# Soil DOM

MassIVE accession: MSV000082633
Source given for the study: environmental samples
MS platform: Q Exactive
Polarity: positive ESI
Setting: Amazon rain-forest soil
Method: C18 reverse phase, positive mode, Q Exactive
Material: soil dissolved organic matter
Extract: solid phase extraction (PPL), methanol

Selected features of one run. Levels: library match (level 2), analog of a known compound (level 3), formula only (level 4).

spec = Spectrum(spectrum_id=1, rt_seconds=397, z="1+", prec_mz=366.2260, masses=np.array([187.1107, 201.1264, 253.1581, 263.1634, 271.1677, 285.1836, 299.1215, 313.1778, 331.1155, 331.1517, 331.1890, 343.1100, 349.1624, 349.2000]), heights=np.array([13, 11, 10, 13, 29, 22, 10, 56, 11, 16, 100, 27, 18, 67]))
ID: Likely formula C20H28O5 ([M+NH4]+, ion C20H32NO5+).
Peak assignments: 187.1107 = C13H15O+ loss of C7H17NO4; 201.1264 = C14H17O+ loss of C6H15NO4; 253.1581 = C18H21O+ loss of C2H11NO4; 263.1634 = C16H23O3+ loss of C4H9NO2; 271.1677 = C18H23O2+ loss of C2H9NO3; 285.1836 = C19H25O2+ loss of CH7NO3; 313.1778 = C20H25O3+ loss of 2 H2O + NH3; 331.1890 = C20H27O4+ loss of H2O + NH3; 349.2000 = C20H29O5+ loss of NH3

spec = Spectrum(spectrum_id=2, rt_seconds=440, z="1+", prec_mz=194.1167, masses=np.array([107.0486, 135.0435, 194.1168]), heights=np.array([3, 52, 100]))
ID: Ion formula C11H16NO2+; adduct and structure open.
Peak assignments: 107.0486 = C7H7O+ loss of C4H9NO; 135.0435 = C8H7O2+ loss of C3H9N; 194.1168 = precursor

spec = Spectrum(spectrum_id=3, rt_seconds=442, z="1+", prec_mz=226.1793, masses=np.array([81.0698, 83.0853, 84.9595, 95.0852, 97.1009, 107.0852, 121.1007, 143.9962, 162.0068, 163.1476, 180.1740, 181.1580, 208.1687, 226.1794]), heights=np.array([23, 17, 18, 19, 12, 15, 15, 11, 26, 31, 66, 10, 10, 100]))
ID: Ion formula C13H24NO2+; adduct and structure open.
Peak assignments: 81.0698 = C6H9+ loss of C7H15NO2; 83.0853 = C6H11+ loss of C7H13NO2; 95.0852 = C7H11+ loss of C6H13NO2; 97.1009 = C7H13+ loss of C6H11NO2; 107.0852 = C8H11+ loss of C5H13NO2; 121.1007 = C9H13+ loss of C4H11NO2; 163.1476 = C12H19+ loss of CH5NO2; 180.1740 = C12H22N+ loss of CH2O2; 181.1580 = C12H21O+ loss of CH3NO; 208.1687 = C13H22NO+ loss of H2O; 226.1794 = precursor
Candidates, with the chance of each: 0.07 13-amino-13-oxotridecanoic acid, NC(=O)CCCCCCCCCCCC(=O)O as [M+H-H2O]+ (in silico); 0.04 12-cyanododecanoic acid, N#CCCCCCCCCCCCC(=O)O as [M+H]+; 0.89 none of these

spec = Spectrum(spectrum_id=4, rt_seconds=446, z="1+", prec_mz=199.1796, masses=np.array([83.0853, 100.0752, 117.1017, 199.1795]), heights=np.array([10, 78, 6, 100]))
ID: Likely formula C11H22N2O ([M+H]+, ion C11H23N2O+).
Peak assignments: 83.0853 = C6H11+ loss of C5H12N2O; 100.0752 = C5H10NO+ loss of C6H13N; 117.1017 = C5H13N2O+ loss of C6H10; 199.1795 = precursor
Candidates for C11H22N2O [M+H]+, with the chance of each: 0.10 O=CNCCCCNC1CCCCC1 (in silico); 0.04 5-(cyclohexylamino)pentanamide, NC(=O)CCCCNC1CCCCC1; 0.04 N-[3-(cyclohexylamino)propyl]acetamide, CC(=O)NCCCNC1CCCCC1 (in silico); 0.82 none of these

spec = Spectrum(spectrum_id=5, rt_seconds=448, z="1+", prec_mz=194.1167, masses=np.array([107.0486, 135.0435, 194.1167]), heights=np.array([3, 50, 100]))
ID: Ion formula C11H16NO2+; adduct and structure open.
Peak assignments: 107.0486 = C7H7O+ loss of C4H9NO; 135.0435 = C8H7O2+ loss of C3H9N; 194.1167 = precursor

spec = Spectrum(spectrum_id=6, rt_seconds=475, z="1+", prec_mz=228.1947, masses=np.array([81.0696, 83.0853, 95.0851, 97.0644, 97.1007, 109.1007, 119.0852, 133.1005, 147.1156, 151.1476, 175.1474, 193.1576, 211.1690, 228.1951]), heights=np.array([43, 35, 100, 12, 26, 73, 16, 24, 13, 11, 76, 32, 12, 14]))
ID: Ion formula C13H26NO2+; adduct and structure open. Likely class: Fatty Acyls.
Peak assignments: 81.0696 = C6H9+ loss of C7H17NO2; 83.0853 = C6H11+ loss of C7H15NO2; 95.0851 = C7H11+ loss of C6H15NO2; 97.0644 = C6H9O+ loss of C7H17NO; 97.1007 = C7H13+ loss of C6H13NO2; 109.1007 = C8H13+ loss of C5H13NO2; 119.0852 = C9H11+ loss of C4H15NO2; 133.1005 = C10H13+ loss of C3H13NO2; 147.1156 = C11H15+ loss of C2H11NO2; 151.1476 = C11H19+ loss of C2H7NO2; 175.1474 = C13H19+ loss of 2 H2O + NH3; 193.1576 = C13H21O+ loss of H2O + NH3; 211.1690 = C13H23O2+ loss of NH3; 228.1951 = precursor

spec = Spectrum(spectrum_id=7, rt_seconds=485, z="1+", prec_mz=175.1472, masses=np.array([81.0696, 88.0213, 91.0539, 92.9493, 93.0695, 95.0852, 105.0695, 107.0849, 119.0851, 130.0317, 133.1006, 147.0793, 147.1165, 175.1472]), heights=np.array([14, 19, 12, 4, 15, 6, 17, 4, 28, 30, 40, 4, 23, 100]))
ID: Ion formula C13H19+; adduct and structure open. May be an in-source fragment.
Peak assignments: 81.0696 = C6H9+ loss of C7H10; 91.0539 = C7H7+ loss of C6H12; 93.0695 = C7H9+ loss of C6H10; 95.0852 = C7H11+ loss of C6H8; 105.0695 = C8H9+ loss of C5H10; 107.0849 = C8H11+ loss of C5H8; 119.0851 = C9H11+ loss of C4H8; 133.1006 = C10H13+ loss of C3H6; 147.1165 = C11H15+ loss of C2H4; 175.1472 = precursor

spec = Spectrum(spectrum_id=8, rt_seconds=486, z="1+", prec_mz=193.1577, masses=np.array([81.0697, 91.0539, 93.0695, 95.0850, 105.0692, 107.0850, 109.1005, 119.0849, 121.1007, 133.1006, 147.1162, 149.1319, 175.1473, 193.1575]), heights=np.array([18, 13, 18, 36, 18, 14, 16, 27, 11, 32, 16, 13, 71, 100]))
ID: Ion formula C13H21O+; adduct and structure open. May be an in-source fragment.
Peak assignments: 81.0697 = C6H9+ loss of C7H12O; 91.0539 = C7H7+ loss of C6H14O; 93.0695 = C7H9+ loss of C6H12O; 95.0850 = C7H11+ loss of C6H10O; 105.0692 = C8H9+ loss of C5H12O; 107.0850 = C8H11+ loss of C5H10O; 109.1005 = C8H13+ loss of C5H8O; 119.0849 = C9H11+ loss of C4H10O; 121.1007 = C9H13+ loss of C4H8O; 133.1006 = C10H13+ loss of C3H8O; 147.1162 = C11H15+ loss of C2H6O; 149.1319 = C11H17+ loss of C2H4O; 175.1473 = C13H19+ loss of H2O; 193.1575 = precursor

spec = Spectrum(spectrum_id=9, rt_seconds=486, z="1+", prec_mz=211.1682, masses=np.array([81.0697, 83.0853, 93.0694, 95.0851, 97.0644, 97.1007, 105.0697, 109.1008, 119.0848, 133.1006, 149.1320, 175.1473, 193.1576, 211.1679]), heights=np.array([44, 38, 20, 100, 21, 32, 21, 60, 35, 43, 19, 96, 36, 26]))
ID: Ion formula C13H23O2+; adduct and structure open.
Peak assignments: 81.0697 = C6H9+ loss of C7H14O2; 83.0853 = C6H11+ loss of C7H12O2; 93.0694 = C7H9+ loss of C6H14O2; 95.0851 = C7H11+ loss of C6H12O2; 97.0644 = C6H9O+ loss of C7H14O; 97.1007 = C7H13+ loss of C6H10O2; 105.0697 = C8H9+ loss of C5H14O2; 109.1008 = C8H13+ loss of C5H10O2; 133.1006 = C10H13+ loss of C3H10O2; 149.1320 = C11H17+ loss of C2H6O2; 175.1473 = C13H19+ loss of 2 H2O; 193.1576 = C13H21O+ loss of H2O; 211.1679 = precursor

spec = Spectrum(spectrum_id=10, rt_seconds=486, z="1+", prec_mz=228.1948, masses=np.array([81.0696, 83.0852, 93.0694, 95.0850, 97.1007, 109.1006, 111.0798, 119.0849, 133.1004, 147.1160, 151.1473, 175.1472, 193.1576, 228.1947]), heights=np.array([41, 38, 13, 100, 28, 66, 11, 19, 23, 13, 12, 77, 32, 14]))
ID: Ion formula C13H26NO2+; adduct and structure open.
Peak assignments: 81.0696 = C6H9+ loss of C7H17NO2; 83.0852 = C6H11+ loss of C7H15NO2; 93.0694 = C7H9+ loss of C6H17NO2; 95.0850 = C7H11+ loss of C6H15NO2; 97.1007 = C7H13+ loss of C6H13NO2; 109.1006 = C8H13+ loss of C5H13NO2; 111.0798 = C7H11O+ loss of C6H15NO; 119.0849 = C9H11+ loss of C4H15NO2; 133.1004 = C10H13+ loss of C3H13NO2; 147.1160 = C11H15+ loss of C2H11NO2; 151.1473 = C11H19+ loss of C2H7NO2; 175.1472 = C13H19+ loss of 2 H2O + NH3; 193.1576 = C13H21O+ loss of H2O + NH3; 228.1947 = precursor

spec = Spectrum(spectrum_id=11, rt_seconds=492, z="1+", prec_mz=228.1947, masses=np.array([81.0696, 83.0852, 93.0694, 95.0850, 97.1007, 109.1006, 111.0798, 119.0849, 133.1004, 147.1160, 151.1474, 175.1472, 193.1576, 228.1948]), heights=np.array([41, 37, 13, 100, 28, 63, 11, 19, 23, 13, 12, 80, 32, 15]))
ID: Ion formula C13H26NO2+; adduct and structure open. Likely class: Fatty Acyls.
Peak assignments: 81.0696 = C6H9+ loss of C7H17NO2; 83.0852 = C6H11+ loss of C7H15NO2; 93.0694 = C7H9+ loss of C6H17NO2; 95.0850 = C7H11+ loss of C6H15NO2; 97.1007 = C7H13+ loss of C6H13NO2; 109.1006 = C8H13+ loss of C5H13NO2; 111.0798 = C7H11O+ loss of C6H15NO; 119.0849 = C9H11+ loss of C4H15NO2; 133.1004 = C10H13+ loss of C3H13NO2; 147.1160 = C11H15+ loss of C2H11NO2; 151.1474 = C11H19+ loss of C2H7NO2; 175.1472 = C13H19+ loss of 2 H2O + NH3; 193.1576 = C13H21O+ loss of H2O + NH3; 228.1948 = precursor

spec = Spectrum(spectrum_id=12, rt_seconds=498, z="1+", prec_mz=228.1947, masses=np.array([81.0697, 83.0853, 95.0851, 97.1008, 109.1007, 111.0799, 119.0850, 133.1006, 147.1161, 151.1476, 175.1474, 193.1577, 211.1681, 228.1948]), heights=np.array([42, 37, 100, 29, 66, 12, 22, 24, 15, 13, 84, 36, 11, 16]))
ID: Ion formula C13H26NO2+; adduct and structure open.
Peak assignments: 81.0697 = C6H9+ loss of C7H17NO2; 83.0853 = C6H11+ loss of C7H15NO2; 95.0851 = C7H11+ loss of C6H15NO2; 97.1008 = C7H13+ loss of C6H13NO2; 109.1007 = C8H13+ loss of C5H13NO2; 111.0799 = C7H11O+ loss of C6H15NO; 119.0850 = C9H11+ loss of C4H15NO2; 133.1006 = C10H13+ loss of C3H13NO2; 147.1161 = C11H15+ loss of C2H11NO2; 151.1476 = C11H19+ loss of C2H7NO2; 175.1474 = C13H19+ loss of 2 H2O + NH3; 193.1577 = C13H21O+ loss of H2O + NH3; 211.1681 = C13H23O2+ loss of NH3; 228.1948 = precursor

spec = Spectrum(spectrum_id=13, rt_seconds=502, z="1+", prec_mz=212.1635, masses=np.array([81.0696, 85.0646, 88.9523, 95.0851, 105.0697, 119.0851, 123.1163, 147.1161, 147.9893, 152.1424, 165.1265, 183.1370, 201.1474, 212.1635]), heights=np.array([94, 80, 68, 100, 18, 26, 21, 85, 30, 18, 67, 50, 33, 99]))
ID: Ion formula C12H22NO2+; adduct and structure open.
Peak assignments: 81.0696 = C6H9+ loss of C6H13NO2; 85.0646 = C5H9O+ loss of C7H13NO; 95.0851 = C7H11+ loss of C5H11NO2; 105.0697 = C8H9+ loss of C4H13NO2; 119.0851 = C9H11+ loss of C3H11NO2; 123.1163 = C9H15+ loss of C3H7NO2; 147.1161 = C11H15+ loss of CH7NO2; 152.1424 = C10H18N+ loss of C2H4O2; 165.1265 = C11H17O+ loss of CH5NO; 183.1370 = C11H19O2+ loss of CH3N; 212.1635 = precursor

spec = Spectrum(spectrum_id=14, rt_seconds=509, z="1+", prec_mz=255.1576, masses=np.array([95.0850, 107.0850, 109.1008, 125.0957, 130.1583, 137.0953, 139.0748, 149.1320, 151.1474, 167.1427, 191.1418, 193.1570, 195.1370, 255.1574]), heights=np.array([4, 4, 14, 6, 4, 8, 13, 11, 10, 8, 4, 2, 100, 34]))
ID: Ion formula C14H23O4+; adduct and structure open.
Peak assignments: 95.0850 = C7H11+ loss of C7H12O4; 109.1008 = C8H13+ loss of C6H10O4; 125.0957 = C8H13O+ loss of C6H10O3; 137.0953 = C9H13O+ loss of C5H10O3; 139.0748 = C8H11O2+ loss of C6H12O2; 149.1320 = C11H17+ loss of C3H6O4; 151.1474 = C11H19+ loss of C3H4O4; 167.1427 = C11H19O+ loss of C3H4O3; 191.1418 = C13H19O+ loss of CH2O2 + H2O; 195.1370 = C12H19O2+ loss of C2H4O2; 255.1574 = precursor

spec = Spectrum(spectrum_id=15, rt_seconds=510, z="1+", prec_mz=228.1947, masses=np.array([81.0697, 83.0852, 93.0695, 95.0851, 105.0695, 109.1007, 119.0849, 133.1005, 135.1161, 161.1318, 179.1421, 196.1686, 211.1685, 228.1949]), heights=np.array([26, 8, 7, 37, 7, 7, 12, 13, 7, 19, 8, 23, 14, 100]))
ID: Likely formula C13H25NO2 ([M+H]+, ion C13H26NO2+).
Peak assignments: 81.0697 = C6H9+ loss of C7H17NO2; 83.0852 = C6H11+ loss of C7H15NO2; 93.0695 = C7H9+ loss of C6H17NO2; 95.0851 = C7H11+ loss of C6H15NO2; 105.0695 = C8H9+ loss of C5H17NO2; 109.1007 = C8H13+ loss of C5H13NO2; 119.0849 = C9H11+ loss of C4H15NO2; 133.1005 = C10H13+ loss of C3H13NO2; 135.1161 = C10H15+ loss of C3H11NO2; 161.1318 = C12H17+ loss of CH9NO2; 179.1421 = C12H19O+ loss of CH7NO; 196.1686 = C12H22NO+ loss of CH4O; 211.1685 = C13H23O2+ loss of NH3; 228.1949 = precursor

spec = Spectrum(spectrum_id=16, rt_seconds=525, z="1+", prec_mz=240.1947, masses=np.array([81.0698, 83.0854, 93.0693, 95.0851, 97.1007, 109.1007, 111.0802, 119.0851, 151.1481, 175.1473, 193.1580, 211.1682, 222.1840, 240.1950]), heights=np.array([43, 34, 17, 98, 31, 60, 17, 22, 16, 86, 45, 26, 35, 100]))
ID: Ion formula C14H26NO2+; adduct and structure open.
Peak assignments: 81.0698 = C6H9+ loss of C8H17NO2; 83.0854 = C6H11+ loss of C8H15NO2; 93.0693 = C7H9+ loss of C7H17NO2; 95.0851 = C7H11+ loss of C7H15NO2; 97.1007 = C7H13+ loss of C7H13NO2; 109.1007 = C8H13+ loss of C6H13NO2; 111.0802 = C7H11O+ loss of C7H15NO; 119.0851 = C9H11+ loss of C5H15NO2; 151.1481 = C11H19+ loss of C3H7NO2; 175.1473 = C13H19+ loss of CH7NO2; 193.1580 = C13H21O+ loss of CH5NO; 211.1682 = C13H23O2+ loss of CH3N; 222.1840 = C14H24NO+ loss of H2O; 240.1950 = precursor

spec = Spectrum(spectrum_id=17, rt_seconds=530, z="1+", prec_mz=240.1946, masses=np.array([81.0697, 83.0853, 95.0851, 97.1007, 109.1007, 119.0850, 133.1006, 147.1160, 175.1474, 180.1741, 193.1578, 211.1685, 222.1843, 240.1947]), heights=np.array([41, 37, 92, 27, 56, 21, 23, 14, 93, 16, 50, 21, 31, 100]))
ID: Ion formula C14H26NO2+; adduct and structure open.
Peak assignments: 81.0697 = C6H9+ loss of C8H17NO2; 83.0853 = C6H11+ loss of C8H15NO2; 95.0851 = C7H11+ loss of C7H15NO2; 97.1007 = C7H13+ loss of C7H13NO2; 109.1007 = C8H13+ loss of C6H13NO2; 119.0850 = C9H11+ loss of C5H15NO2; 147.1160 = C11H15+ loss of C3H11NO2; 175.1474 = C13H19+ loss of CH7NO2; 180.1741 = C12H22N+ loss of C2H4O2; 193.1578 = C13H21O+ loss of CH5NO; 211.1685 = C13H23O2+ loss of CH3N; 222.1843 = C14H24NO+ loss of H2O; 240.1947 = precursor

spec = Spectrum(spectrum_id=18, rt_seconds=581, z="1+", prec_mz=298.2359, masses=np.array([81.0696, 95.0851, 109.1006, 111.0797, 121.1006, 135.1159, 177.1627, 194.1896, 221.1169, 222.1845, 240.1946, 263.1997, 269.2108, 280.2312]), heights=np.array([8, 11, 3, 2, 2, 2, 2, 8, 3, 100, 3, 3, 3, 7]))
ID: Ion formula C17H32NO3+; adduct and structure open.
Peak assignments: 81.0696 = C6H9+; 95.0851 = C7H11+; 194.1896 = C13H24N+ loss of C4H8O3; 222.1845 = C14H24NO+ loss of C3H8O2

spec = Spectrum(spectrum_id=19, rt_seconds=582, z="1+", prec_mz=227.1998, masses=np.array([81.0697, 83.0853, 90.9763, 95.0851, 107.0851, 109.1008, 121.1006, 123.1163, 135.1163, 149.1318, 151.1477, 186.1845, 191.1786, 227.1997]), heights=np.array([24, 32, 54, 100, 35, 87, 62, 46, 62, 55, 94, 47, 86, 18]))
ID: Likely formula C14H26O2 ([M+H]+, ion C14H27O2+).
Peak assignments: 81.0697 = C6H9+ loss of C8H18O2; 83.0853 = C6H11+ loss of C8H16O2; 95.0851 = C7H11+ loss of C7H16O2; 107.0851 = C8H11+ loss of C6H16O2; 109.1008 = C8H13+ loss of C6H14O2; 121.1006 = C9H13+ loss of C5H14O2; 123.1163 = C9H15+ loss of C5H12O2; 149.1318 = C11H17+ loss of C3H10O2; 151.1477 = C11H19+ loss of C3H8O2; 191.1786 = C14H23+ loss of 2 H2O; 227.1997 = precursor

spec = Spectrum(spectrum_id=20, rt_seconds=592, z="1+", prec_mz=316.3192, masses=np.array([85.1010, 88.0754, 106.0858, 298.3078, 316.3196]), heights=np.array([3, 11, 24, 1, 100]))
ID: Ion formula C19H42NO2+; adduct and structure open.
Peak assignments: 85.1010 = C6H13+; 316.3196 = precursor

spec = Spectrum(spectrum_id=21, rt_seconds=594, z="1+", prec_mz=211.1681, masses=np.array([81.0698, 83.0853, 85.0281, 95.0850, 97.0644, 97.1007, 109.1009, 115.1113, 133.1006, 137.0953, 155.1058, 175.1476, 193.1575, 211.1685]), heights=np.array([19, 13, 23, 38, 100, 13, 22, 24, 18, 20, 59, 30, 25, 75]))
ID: Likely formula C13H22O2 ([M+H]+, ion C13H23O2+).
Peak assignments: 81.0698 = C6H9+ loss of C7H14O2; 83.0853 = C6H11+ loss of C7H12O2; 85.0281 = C4H5O2+ loss of C9H18; 95.0850 = C7H11+ loss of C6H12O2; 97.0644 = C6H9O+ loss of C7H14O; 97.1007 = C7H13+ loss of C6H10O2; 109.1009 = C8H13+ loss of C5H10O2; 115.1113 = C7H15O+ loss of C6H8O; 133.1006 = C10H13+ loss of C3H10O2; 137.0953 = C9H13O+ loss of C4H10O; 155.1058 = C9H15O2+ loss of C4H8; 175.1476 = C13H19+ loss of 2 H2O; 193.1575 = C13H21O+ loss of H2O; 211.1685 = precursor
Candidates for C13H22O2 [M+H]+, with the chance of each: 0.22 2-heptyl-6-methyl-2,3-dihydropyran-4-one, CCCCCCCC1CC(=O)C=C(C)O1; 0.16 Cepanone, CCCCCCCCC1OC(C)=CC1=O; 0.62 none of these

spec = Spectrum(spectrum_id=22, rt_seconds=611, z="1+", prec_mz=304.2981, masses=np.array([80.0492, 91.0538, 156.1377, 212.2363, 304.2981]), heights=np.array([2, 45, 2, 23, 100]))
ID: Benzododecinium, CCCCCCCCCCCC[N+](C)(C)Cc1ccccc1 or a close isomer (C21H38N, [M]+).
Peak assignments: 91.0538 = C7H7+; 212.2363 = C14H30N+ loss of C7H8; 304.2981 = precursor
Candidates for C21H38N [M]+, with the chance of each: 0.97 Benzododecinium, CCCCCCCCCCCC[N+](C)(C)Cc1ccccc1; 0.03 none of these

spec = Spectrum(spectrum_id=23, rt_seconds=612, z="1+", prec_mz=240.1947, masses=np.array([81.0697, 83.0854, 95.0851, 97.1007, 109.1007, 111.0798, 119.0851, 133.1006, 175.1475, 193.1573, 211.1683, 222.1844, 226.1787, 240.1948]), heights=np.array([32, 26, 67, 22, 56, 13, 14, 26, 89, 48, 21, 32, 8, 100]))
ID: Ion formula C14H26NO2+; adduct and structure open.
Peak assignments: 81.0697 = C6H9+ loss of C8H17NO2; 83.0854 = C6H11+ loss of C8H15NO2; 95.0851 = C7H11+ loss of C7H15NO2; 97.1007 = C7H13+ loss of C7H13NO2; 109.1007 = C8H13+ loss of C6H13NO2; 111.0798 = C7H11O+ loss of C7H15NO; 119.0851 = C9H11+ loss of C5H15NO2; 175.1475 = C13H19+ loss of CH7NO2; 193.1573 = C13H21O+ loss of CH5NO; 211.1683 = C13H23O2+ loss of CH3N; 222.1844 = C14H24NO+ loss of H2O; 226.1787 = C13H24NO2+ loss of CH2; 240.1948 = precursor

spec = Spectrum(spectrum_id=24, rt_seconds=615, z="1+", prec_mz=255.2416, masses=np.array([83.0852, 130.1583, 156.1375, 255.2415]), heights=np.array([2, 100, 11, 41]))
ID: Likely formula C15H30N2O ([M+H]+, ion C15H31N2O+). Likely class: Organic carbonic acids and derivatives.
Peak assignments: 130.1583 = C8H20N+ loss of C7H11NO; 156.1375 = C9H18NO+ loss of C6H13N; 255.2415 = precursor
Candidates for C15H30N2O [M+H]+, with the chance of each: 0.25 1,1-dibutyl-3-cyclohexylurea, CCCCN(CCCC)C(=O)NC1CCCCC1; 0.17 3-cyclohexyl-1,1-bis(2-methylpropyl)urea, CC(C)CN(CC(C)C)C(=O)NC1CCCCC1; 0.58 none of these

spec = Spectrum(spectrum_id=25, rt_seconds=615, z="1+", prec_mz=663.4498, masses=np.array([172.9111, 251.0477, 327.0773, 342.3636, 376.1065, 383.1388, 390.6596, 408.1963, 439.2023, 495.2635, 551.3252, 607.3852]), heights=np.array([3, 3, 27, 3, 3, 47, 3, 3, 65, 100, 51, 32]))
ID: [M+H]+ of C42H63O4P. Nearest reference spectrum Tris(2,4-di-tert-butylphenyl)phosphate, CC(C)(C)c1ccc(OP(=O)(Oc2ccc(C(C)(C)C)cc2C(C)(C)C)Oc2ccc(C(C)(C)C)cc2C(C)(C)C)c(C(C)(C)C)c1; the fit is partial, so an isomer is as likely.
Peak assignments: 383.1388 = C22H24O4P+; 439.2023 = C26H32O4P+; 495.2635 = C30H40O4P+ loss of C12H24; 551.3252 = C34H48O4P+ loss of C8H16

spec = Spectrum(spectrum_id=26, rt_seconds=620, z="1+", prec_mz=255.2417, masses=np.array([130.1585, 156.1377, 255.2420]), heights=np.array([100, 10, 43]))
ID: Likely formula C15H30N2O ([M+H]+, ion C15H31N2O+).
Peak assignments: 130.1585 = C8H20N+ loss of C7H11NO; 156.1377 = C9H18NO+ loss of C6H13N; 255.2420 = precursor
Candidates for C15H30N2O [M+H]+, with the chance of each: 0.25 1,1-dibutyl-3-cyclohexylurea, CCCCN(CCCC)C(=O)NC1CCCCC1; 0.17 3-cyclohexyl-1,1-bis(2-methylpropyl)urea, CC(C)CN(CC(C)C)C(=O)NC1CCCCC1; 0.58 none of these

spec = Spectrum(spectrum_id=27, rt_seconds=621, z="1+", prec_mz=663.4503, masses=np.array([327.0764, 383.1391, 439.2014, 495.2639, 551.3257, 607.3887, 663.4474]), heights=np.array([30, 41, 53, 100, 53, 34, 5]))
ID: [M+H]+ of Tris(2,4-di-tert-butylphenyl)phosphate (C42H63O4P); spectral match. CC(C)(C)c1ccc(OP(=O)(Oc2ccc(C(C)(C)C)cc2C(C)(C)C)Oc2ccc(C(C)(C)C)cc2C(C)(C)C)c(C(C)(C)C)c1.
Peak assignments: 383.1391 = C22H24O4P+; 439.2014 = C26H32O4P+; 495.2639 = C30H40O4P+ loss of C12H24; 551.3257 = C34H48O4P+ loss of C8H16; 607.3887 = C38H56O4P+ loss of C4H8; 663.4474 = precursor

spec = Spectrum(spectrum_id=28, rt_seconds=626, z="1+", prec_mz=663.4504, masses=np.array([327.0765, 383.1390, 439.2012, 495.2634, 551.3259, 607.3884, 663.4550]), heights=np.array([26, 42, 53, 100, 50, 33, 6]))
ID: Putatively Tris(2,4-di-tert-butylphenyl)phosphate (C42H63O4P, [M+H]+): CC(C)(C)c1ccc(OP(=O)(Oc2ccc(C(C)(C)C)cc2C(C)(C)C)Oc2ccc(C(C)(C)C)cc2C(C)(C)C)c(C(C)(C)C)c1.
Peak assignments: 383.1390 = C22H24O4P+; 439.2012 = C26H32O4P+; 495.2634 = C30H40O4P+ loss of C12H24; 551.3259 = C34H48O4P+ loss of C8H16; 607.3884 = C38H56O4P+ loss of C4H8; 663.4550 = precursor

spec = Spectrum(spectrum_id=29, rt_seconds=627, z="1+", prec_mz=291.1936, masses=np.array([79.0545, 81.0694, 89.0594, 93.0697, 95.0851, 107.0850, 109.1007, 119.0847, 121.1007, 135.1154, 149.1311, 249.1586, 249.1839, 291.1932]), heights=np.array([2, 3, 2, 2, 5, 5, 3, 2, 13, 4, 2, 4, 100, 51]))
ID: Ion formula C18H27O3+; adduct and structure open.
Peak assignments: 95.0851 = C7H11+ loss of C11H16O3; 107.0850 = C8H11+ loss of C10H16O3; 121.1007 = C9H13+ loss of C9H14O3; 249.1839 = C16H25O2+ loss of C2H2O; 291.1932 = precursor

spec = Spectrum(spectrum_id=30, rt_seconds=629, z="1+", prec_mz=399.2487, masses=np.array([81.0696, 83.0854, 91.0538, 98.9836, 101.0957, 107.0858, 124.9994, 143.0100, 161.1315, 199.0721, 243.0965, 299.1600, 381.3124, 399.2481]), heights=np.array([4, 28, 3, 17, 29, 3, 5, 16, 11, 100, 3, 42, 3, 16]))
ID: Tentative: Tri(butoxyethyl)phosphate (C18H39O7P, [M+H]+), CCCCOCCOP(=O)(OCCOCCCC)OCCOCCCC, or a close isomer.
Peak assignments: 83.0854 = C6H11+; 98.9836 = H4O4P+; 101.0957 = C6H13O+; 124.9994 = C2H6O4P+; 143.0100 = C2H8O5P+; 199.0721 = C6H16O5P+; 299.1600 = C12H28O6P+ loss of C6H12O; 399.2481 = precursor
